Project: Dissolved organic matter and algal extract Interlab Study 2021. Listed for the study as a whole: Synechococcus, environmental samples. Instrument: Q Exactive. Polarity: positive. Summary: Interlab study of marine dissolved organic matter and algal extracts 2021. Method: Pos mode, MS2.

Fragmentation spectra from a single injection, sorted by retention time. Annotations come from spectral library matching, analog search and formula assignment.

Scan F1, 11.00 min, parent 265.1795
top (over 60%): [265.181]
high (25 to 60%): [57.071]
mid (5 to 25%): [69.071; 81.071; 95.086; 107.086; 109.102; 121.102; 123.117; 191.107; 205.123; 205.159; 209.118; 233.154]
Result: Ion formula C16H25O3+; adduct and structure open.
Fragment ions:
- 265.181 C16H25O3+ (precursor)
- 209.118 C12H17O3+
- 205.159 C14H21O+
- 205.123 C13H17O2+
- 191.107 C12H15O2+
- 123.117 C9H15+
- 109.102 C8H13+
- 107.086 C8H11+
- 95.086 C7H11+
- 81.071 C6H9+
- 69.071 C5H9+
- 57.071 C4H9+

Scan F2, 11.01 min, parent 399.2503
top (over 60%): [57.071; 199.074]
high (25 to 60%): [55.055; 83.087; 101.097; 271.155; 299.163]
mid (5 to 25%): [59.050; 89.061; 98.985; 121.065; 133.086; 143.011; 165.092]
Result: Best structure, with high confidence: Tri(butoxyethyl)phosphate, CCCCOCCOP(=O)(OCCOCCCC)OCCOCCCC (C18H39O7P, [M+H]+).
Structure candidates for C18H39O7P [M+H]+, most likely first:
- 94% Tri(butoxyethyl)phosphate, CCCCOCCOP(=O)(OCCOCCCC)OCCOCCCC
- 6% not listed
Fragment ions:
- 199.074 C6H16O5P+
- 165.092 C10H13O2+
- 143.011 C2H8O5P+
- 121.065 C8H9O+
- 101.097 C6H13O+
- 98.985 H4O4P+
- 89.061 C4H9O2+
- 83.087 C6H11+
- 59.050 C3H7O+
- 57.071 C4H9+
- 55.055 C4H7+

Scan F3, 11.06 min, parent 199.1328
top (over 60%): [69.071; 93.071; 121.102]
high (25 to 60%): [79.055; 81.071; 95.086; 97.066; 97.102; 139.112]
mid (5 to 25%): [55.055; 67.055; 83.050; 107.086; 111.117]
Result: Ion formula C11H19O3+; adduct and structure open.
Fragment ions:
- 139.112 C9H15O+
- 111.117 C8H15+
- 107.086 C8H11+
- 97.102 C7H13+
- 97.066 C6H9O+
- 95.086 C7H11+
- 93.071 C7H9+
- 83.050 C5H7O+
- 81.071 C6H9+
- 79.055 C6H7+
- 69.071 C5H9+
- 67.055 C5H7+
- 55.055 C4H7+

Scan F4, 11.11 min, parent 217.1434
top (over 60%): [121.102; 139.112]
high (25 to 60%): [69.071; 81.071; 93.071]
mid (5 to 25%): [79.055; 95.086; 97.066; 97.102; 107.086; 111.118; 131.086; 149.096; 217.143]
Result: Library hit: 10-Methoxy-10-oxodecanoic acid; C11H20O4; [M+H]+; COC(=O)CCCCCCCCC(=O)O. In shorthand, FA 10:1;O2 methyl ester.
Fragment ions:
- 217.143 C11H21O4+ (precursor)
- 149.096 C10H13O+
- 139.112 C9H15O+
- 131.086 C10H11+
- 111.118 C8H15+
- 107.086 C8H11+
- 97.102 C7H13+
- 97.066 C6H9O+
- 95.086 C7H11+
- 93.071 C7H9+
- 81.071 C6H9+
- 79.055 C6H7+
- 69.071 C5H9+

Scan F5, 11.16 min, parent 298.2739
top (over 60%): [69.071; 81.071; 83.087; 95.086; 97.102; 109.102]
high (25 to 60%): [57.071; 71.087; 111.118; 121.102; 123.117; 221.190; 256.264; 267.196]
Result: Ion formula C18H36NO2+; adduct and structure open.
Fragment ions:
- 221.190 C15H25O+
- 123.117 C9H15+
- 111.118 C8H15+
- 109.102 C8H13+
- 97.102 C7H13+
- 95.086 C7H11+
- 83.087 C6H11+
- 81.071 C6H9+
- 71.087 C5H11+
- 69.071 C5H9+
- 57.071 C4H9+

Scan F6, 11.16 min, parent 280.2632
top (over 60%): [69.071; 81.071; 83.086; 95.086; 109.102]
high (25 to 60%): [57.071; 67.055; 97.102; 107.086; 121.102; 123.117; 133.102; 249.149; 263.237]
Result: Ion formula C18H34NO+; adduct and structure open.
Fragment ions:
- 123.117 C9H15+
- 109.102 C8H13+
- 107.086 C8H11+
- 97.102 C7H13+
- 95.086 C7H11+
- 83.086 C6H11+
- 81.071 C6H9+
- 69.071 C5H9+
- 67.055 C5H7+
- 57.071 C4H9+

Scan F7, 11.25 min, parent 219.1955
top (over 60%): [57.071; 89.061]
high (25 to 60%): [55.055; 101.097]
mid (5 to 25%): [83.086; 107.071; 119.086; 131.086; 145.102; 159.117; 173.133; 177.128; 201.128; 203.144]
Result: Ion formula C12H27O3+; adduct and structure open.
Structure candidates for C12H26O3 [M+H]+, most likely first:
- 12% 1-[2-(2-butoxyethoxy)ethoxy]butane, CCCCOCCOCCOCCCC
- 88% not listed
Fragment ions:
- 107.071 C4H11O3+
- 101.097 C6H13O+
- 83.086 C6H11+
- 57.071 C4H9+
- 55.055 C4H7+

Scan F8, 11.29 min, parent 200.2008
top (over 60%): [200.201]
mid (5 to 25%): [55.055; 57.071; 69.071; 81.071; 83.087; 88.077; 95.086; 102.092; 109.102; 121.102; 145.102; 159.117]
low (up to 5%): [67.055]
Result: Ion formula C12H26NO+; adduct and structure open.
Fragment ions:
- 200.201 C12H26NO+ (precursor)
- 109.102 C8H13+
- 95.086 C7H11+
- 83.087 C6H11+
- 81.071 C6H9+
- 69.071 C5H9+
- 67.055 C5H7+
- 57.071 C4H9+
- 55.055 C4H7+

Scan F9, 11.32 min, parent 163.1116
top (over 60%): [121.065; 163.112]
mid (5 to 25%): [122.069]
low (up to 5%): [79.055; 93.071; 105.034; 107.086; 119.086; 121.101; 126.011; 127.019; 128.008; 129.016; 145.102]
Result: Ion formula C11H15O+; adduct and structure open.
Fragment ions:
- 163.112 C11H15O+ (precursor)
- 121.065 C8H9O+

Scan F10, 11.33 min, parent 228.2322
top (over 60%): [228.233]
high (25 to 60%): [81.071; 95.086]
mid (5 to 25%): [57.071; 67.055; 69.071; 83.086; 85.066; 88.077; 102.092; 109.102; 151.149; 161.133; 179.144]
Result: Ion formula C14H30NO+; adduct and structure open.
Fragment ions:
- 228.233 C14H30NO+ (precursor)
- 151.149 C11H19+
- 109.102 C8H13+
- 102.092 C5H12NO+
- 95.086 C7H11+
- 88.077 C4H10NO+
- 85.066 C5H9O+
- 83.086 C6H11+
- 81.071 C6H9+
- 69.071 C5H9+
- 67.055 C5H7+
- 57.071 C4H9+

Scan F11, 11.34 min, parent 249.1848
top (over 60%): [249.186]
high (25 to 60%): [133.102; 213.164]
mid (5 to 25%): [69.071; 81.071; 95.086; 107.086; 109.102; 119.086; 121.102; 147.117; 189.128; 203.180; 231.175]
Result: Ion formula C16H25O2+; adduct and structure open.
Fragment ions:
- 249.186 C16H25O2+ (precursor)
- 231.175 C16H23O+
- 213.164 C16H21+
- 203.180 C15H23+
- 189.128 C13H17O+
- 147.117 C11H15+
- 119.086 C9H11+
- 109.102 C8H13+
- 107.086 C8H11+
- 95.086 C7H11+
- 81.071 C6H9+
- 69.071 C5H9+

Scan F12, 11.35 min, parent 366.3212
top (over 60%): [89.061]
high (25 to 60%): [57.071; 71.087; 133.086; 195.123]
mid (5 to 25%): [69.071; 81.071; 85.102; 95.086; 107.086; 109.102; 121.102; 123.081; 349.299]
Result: C19H44NO5+; most likely C19H40O5 as [M+NH4]+. No structure assigned.
Structure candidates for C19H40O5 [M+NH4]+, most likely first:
- 50% 2-[2-[2-(2-undecoxyethoxy)ethoxy]ethoxy]ethanol, CCCCCCCCCCCOCCOCCOCCOCCO
- 4% 2-[2-[2-[2-(9-methyldecoxy)ethoxy]ethoxy]ethoxy]ethanol, CC(C)CCCCCCCCOCCOCCOCCOCCO
- 46% not listed
Fragment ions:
- 195.123 C8H19O5+
- 109.102 C8H13+
- 107.086 C8H11+
- 95.086 C7H11+
- 85.102 C6H13+
- 81.071 C6H9+
- 71.087 C5H11+
- 69.071 C5H9+
- 57.071 C4H9+

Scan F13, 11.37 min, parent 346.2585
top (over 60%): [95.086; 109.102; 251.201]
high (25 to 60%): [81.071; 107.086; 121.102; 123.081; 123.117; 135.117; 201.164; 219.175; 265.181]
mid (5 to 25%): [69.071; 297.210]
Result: C18H36NO5+; most likely C18H32O5 as [M+NH4]+. No structure assigned.
Fragment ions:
- 265.181 C16H25O3+
- 251.201 C16H27O2+
- 219.175 C15H23O+
- 201.164 C15H21+
- 135.117 C10H15+
- 123.117 C9H15+
- 109.102 C8H13+
- 107.086 C8H11+
- 95.086 C7H11+
- 81.071 C6H9+
- 69.071 C5H9+

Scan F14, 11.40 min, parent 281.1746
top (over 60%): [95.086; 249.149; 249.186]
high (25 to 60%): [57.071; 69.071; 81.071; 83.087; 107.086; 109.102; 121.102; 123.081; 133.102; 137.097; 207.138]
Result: Ion formula C16H25O4+; adduct and structure open.
Fragment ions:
- 249.149 C15H21O3+
- 207.138 C13H19O2+
- 137.097 C9H13O+
- 109.102 C8H13+
- 107.086 C8H11+
- 95.086 C7H11+
- 83.087 C6H11+
- 81.071 C6H9+
- 69.071 C5H9+
- 57.071 C4H9+

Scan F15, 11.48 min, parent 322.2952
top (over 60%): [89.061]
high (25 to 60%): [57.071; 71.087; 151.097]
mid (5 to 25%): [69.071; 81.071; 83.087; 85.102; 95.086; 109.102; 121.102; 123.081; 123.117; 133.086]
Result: C17H40NO4+; most likely C17H36O4 as [M+NH4]+. No structure assigned.
Structure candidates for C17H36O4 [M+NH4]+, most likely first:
- 44% 2-[2-(2-undecoxyethoxy)ethoxy]ethanol, CCCCCCCCCCCOCCOCCOCCO
- 4% 2-[2-[2-(8-methyldecoxy)ethoxy]ethoxy]ethanol, CCC(C)CCCCCCCOCCOCCOCCO
- 52% not listed
Fragment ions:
- 151.097 C6H15O4+
- 123.117 C9H15+
- 109.102 C8H13+
- 95.086 C7H11+
- 85.102 C6H13+
- 83.087 C6H11+
- 81.071 C6H9+
- 71.087 C5H11+
- 69.071 C5H9+
- 57.071 C4H9+

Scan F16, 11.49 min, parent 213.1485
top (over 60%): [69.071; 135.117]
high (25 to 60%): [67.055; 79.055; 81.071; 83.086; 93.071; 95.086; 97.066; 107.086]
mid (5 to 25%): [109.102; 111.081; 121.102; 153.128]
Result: Ion formula C12H21O3+; adduct and structure open.
Fragment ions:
- 153.128 C10H17O+
- 135.117 C10H15+
- 111.081 C7H11O+
- 109.102 C8H13+
- 107.086 C8H11+
- 97.066 C6H9O+
- 95.086 C7H11+
- 93.071 C7H9+
- 83.086 C6H11+
- 81.071 C6H9+
- 79.055 C6H7+
- 69.071 C5H9+
- 67.055 C5H7+

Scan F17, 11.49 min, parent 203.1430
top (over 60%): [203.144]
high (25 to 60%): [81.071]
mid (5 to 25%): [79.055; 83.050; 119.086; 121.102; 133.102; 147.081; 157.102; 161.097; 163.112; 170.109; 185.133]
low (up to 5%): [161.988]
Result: Ion formula C14H19O+; adduct and structure open.
Fragment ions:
- 203.144 C14H19O+ (precursor)
- 185.133 C14H17+
- 170.109 C13H14+•
- 163.112 C11H15O+
- 161.097 C11H13O+
- 157.102 C12H13+
- 147.081 C10H11O+
- 119.086 C9H11+
- 83.050 C5H7O+
- 81.071 C6H9+
- 79.055 C6H7+

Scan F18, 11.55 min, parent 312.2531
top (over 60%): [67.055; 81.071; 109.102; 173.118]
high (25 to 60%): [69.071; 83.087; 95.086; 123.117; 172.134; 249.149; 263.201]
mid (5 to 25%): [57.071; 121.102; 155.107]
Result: Ion formula C18H34NO3+; adduct and structure open.
Fragment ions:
- 263.201 C17H27O2+
- 173.118 C9H17O3+
- 172.134 C9H18NO2+
- 155.107 C9H15O2+
- 123.117 C9H15+
- 109.102 C8H13+
- 95.086 C7H11+
- 83.087 C6H11+
- 81.071 C6H9+
- 69.071 C5H9+
- 67.055 C5H7+
- 57.071 C4H9+

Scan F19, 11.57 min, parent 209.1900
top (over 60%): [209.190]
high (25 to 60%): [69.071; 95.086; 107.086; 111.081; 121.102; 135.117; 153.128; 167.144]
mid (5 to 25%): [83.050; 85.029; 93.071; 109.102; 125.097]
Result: Ion formula C14H25O+; adduct and structure open.
Fragment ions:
- 209.190 C14H25O+ (precursor)
- 167.144 C11H19O+
- 153.128 C10H17O+
- 135.117 C10H15+
- 125.097 C8H13O+
- 111.081 C7H11O+
- 109.102 C8H13+
- 107.086 C8H11+
- 95.086 C7H11+
- 93.071 C7H9+
- 83.050 C5H7O+
- 69.071 C5H9+

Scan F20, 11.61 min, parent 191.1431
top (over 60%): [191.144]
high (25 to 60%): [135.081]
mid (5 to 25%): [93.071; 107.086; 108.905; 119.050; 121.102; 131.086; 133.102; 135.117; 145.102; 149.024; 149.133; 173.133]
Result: Ion formula C13H19O+; adduct and structure open.
Fragment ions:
- 191.144 C13H19O+ (precursor)
- 173.133 C13H17+
- 149.133 C11H17+
- 135.117 C10H15+
- 131.086 C10H11+
- 119.050 C8H7O+
- 107.086 C8H11+
- 93.071 C7H9+

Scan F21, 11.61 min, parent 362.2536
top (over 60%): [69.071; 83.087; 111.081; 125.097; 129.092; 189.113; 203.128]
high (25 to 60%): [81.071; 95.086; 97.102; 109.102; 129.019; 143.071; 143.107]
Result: C18H36NO6+; most likely C18H32O6 as [M+NH4]+. No structure assigned. Likely class: Fatty Acyls.
Fragment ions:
- 203.128 C10H19O4+
- 189.113 C9H17O4+
- 143.107 C8H15O2+
- 143.071 C7H11O3+
- 129.092 C7H13O2+
- 129.019 C5H5O4+
- 125.097 C8H13O+
- 111.081 C7H11O+
- 109.102 C8H13+
- 97.102 C7H13+
- 95.086 C7H11+
- 83.087 C6H11+
- 81.071 C6H9+
- 69.071 C5H9+

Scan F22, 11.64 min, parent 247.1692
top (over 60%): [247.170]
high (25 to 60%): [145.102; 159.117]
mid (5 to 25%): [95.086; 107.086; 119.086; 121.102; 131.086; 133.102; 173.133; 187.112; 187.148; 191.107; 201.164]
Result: Ion formula C16H23O2+; adduct and structure open.
Fragment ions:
- 247.170 C16H23O2+ (precursor)
- 201.164 C15H21+
- 191.107 C12H15O2+
- 187.148 C14H19+
- 187.112 C13H15O+
- 173.133 C13H17+
- 159.117 C12H15+
- 131.086 C10H11+
- 119.086 C9H11+
- 107.086 C8H11+
- 95.086 C7H11+

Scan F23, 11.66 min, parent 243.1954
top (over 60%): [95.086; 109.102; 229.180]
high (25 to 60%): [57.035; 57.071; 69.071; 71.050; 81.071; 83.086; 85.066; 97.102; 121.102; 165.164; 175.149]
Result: C14H27O3+; most likely C14H26O3 as [M+H]+. No structure assigned.
Structure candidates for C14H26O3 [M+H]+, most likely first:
- 14% methyl 11-oxotridecanoate, CCC(=O)CCCCCCCCCC(=O)OC
- 86% not listed
Fragment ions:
- 229.180 C13H25O3+
- 175.149 C13H19+
- 165.164 C12H21+
- 109.102 C8H13+
- 97.102 C7H13+
- 95.086 C7H11+
- 85.066 C5H9O+
- 83.086 C6H11+
- 81.071 C6H9+
- 71.050 C4H7O+
- 69.071 C5H9+
- 57.071 C4H9+
- 57.035 C3H5O+

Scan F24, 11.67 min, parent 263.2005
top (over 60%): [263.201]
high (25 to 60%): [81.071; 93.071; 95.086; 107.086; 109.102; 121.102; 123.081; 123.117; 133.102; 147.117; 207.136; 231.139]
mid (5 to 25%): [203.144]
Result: Ion formula C17H27O2+; adduct and structure open.
Fragment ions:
- 263.201 C17H27O2+ (precursor)
- 203.144 C14H19O+
- 147.117 C11H15+
- 123.117 C9H15+
- 109.102 C8H13+
- 107.086 C8H11+
- 95.086 C7H11+
- 93.071 C7H9+
- 81.071 C6H9+

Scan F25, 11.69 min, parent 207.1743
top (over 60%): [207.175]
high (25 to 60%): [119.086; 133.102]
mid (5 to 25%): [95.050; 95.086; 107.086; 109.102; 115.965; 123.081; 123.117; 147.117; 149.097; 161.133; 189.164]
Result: Ion formula C14H23O+; adduct and structure open.
Fragment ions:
- 207.175 C14H23O+ (precursor)
- 189.164 C14H21+
- 161.133 C12H17+
- 149.097 C10H13O+
- 147.117 C11H15+
- 123.117 C9H15+
- 119.086 C9H11+
- 109.102 C8H13+
- 107.086 C8H11+
- 95.086 C7H11+
- 95.050 C6H7O+

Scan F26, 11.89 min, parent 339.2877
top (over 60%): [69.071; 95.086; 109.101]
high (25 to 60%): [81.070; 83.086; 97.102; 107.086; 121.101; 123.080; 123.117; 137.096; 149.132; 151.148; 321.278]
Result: Ion formula C21H39O3+; adduct and structure open.
Fragment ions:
- 123.117 C9H15+
- 109.101 C8H13+
- 107.086 C8H11+
- 97.102 C7H13+
- 95.086 C7H11+
- 83.086 C6H11+
- 81.070 C6H9+
- 69.071 C5H9+

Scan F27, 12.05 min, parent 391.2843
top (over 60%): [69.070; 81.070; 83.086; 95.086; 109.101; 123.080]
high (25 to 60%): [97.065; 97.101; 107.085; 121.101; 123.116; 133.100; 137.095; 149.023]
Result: Ion formula C24H39O4+; adduct and structure open.
Fragment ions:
- 109.101 C8H13+
- 107.085 C8H11+
- 97.101 C7H13+
- 97.065 C6H9O+
- 95.086 C7H11+
- 83.086 C6H11+
- 81.070 C6H9+
- 69.070 C5H9+

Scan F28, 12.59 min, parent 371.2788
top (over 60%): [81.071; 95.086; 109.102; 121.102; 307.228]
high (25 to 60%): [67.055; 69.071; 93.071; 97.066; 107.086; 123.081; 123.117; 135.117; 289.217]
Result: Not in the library, but it fragments like MG 18:3 offset by +18.0106 = +H2O. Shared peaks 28, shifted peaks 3. Ion formula C21H39O5+. The link is tentative.
Fragment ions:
- 135.117 C10H15+
- 123.117 C9H15+
- 109.102 C8H13+
- 107.086 C8H11+
- 97.066 C6H9O+
- 95.086 C7H11+
- 93.071 C7H9+
- 81.071 C6H9+
- 69.071 C5H9+
- 67.055 C5H7+

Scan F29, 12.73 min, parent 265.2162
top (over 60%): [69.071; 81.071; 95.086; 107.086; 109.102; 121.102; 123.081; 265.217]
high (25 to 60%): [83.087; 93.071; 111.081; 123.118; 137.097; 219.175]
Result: Ion formula C17H29O2+; adduct and structure open.
Fragment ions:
- 265.217 C17H29O2+ (precursor)
- 219.175 C15H23O+
- 137.097 C9H13O+
- 123.118 C9H15+
- 111.081 C7H11O+
- 109.102 C8H13+
- 107.086 C8H11+
- 95.086 C7H11+
- 93.071 C7H9+
- 83.087 C6H11+
- 81.071 C6H9+
- 69.071 C5H9+

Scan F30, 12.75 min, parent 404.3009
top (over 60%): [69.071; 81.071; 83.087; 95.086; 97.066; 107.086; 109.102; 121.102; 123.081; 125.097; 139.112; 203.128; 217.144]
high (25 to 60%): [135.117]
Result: C21H42NO6+; most likely C21H38O6 as [M+NH4]+. No structure assigned.
Fragment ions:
- 217.144 C11H21O4+
- 203.128 C10H19O4+
- 139.112 C9H15O+
- 135.117 C10H15+
- 125.097 C8H13O+
- 109.102 C8H13+
- 107.086 C8H11+
- 97.066 C6H9O+
- 95.086 C7H11+
- 83.087 C6H11+
- 81.071 C6H9+
- 69.071 C5H9+

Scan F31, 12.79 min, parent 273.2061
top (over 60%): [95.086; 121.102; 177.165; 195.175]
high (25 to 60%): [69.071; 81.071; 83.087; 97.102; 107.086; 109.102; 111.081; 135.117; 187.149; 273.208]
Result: Ion formula C15H29O4+; adduct and structure open.
Fragment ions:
- 273.208 C15H29O4+ (precursor)
- 195.175 C13H23O+
- 187.149 C14H19+
- 177.165 C13H21+
- 135.117 C10H15+
- 111.081 C7H11O+
- 109.102 C8H13+
- 107.086 C8H11+
- 97.102 C7H13+
- 95.086 C7H11+
- 83.087 C6H11+
- 81.071 C6H9+
- 69.071 C5H9+

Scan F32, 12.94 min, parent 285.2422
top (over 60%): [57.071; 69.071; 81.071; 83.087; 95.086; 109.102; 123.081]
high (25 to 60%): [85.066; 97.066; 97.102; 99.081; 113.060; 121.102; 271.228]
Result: C17H33O3+; most likely C17H32O3 as [M+H]+. No structure assigned.
Structure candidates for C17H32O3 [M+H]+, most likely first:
- 31% methyl 9-oxo-hexadecanoate, CCCCCCCC(=O)CCCCCCCC(=O)OC
- 8% methyl 12-oxohexadecanoate, CCCCC(=O)CCCCCCCCCCC(=O)OC
- 61% not listed
Fragment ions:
- 271.228 C16H31O3+
- 113.060 C6H9O2+
- 109.102 C8H13+
- 99.081 C6H11O+
- 97.102 C7H13+
- 97.066 C6H9O+
- 95.086 C7H11+
- 85.066 C5H9O+
- 83.087 C6H11+
- 81.071 C6H9+
- 69.071 C5H9+
- 57.071 C4H9+

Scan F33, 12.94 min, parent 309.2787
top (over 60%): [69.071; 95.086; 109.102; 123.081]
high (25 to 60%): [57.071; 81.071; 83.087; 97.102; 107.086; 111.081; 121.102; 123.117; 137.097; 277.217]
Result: Ion formula C20H37O2+; adduct and structure open.
Fragment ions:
- 137.097 C9H13O+
- 123.117 C9H15+
- 111.081 C7H11O+
- 109.102 C8H13+
- 107.086 C8H11+
- 97.102 C7H13+
- 95.086 C7H11+
- 83.087 C6H11+
- 81.071 C6H9+
- 69.071 C5H9+
- 57.071 C4H9+
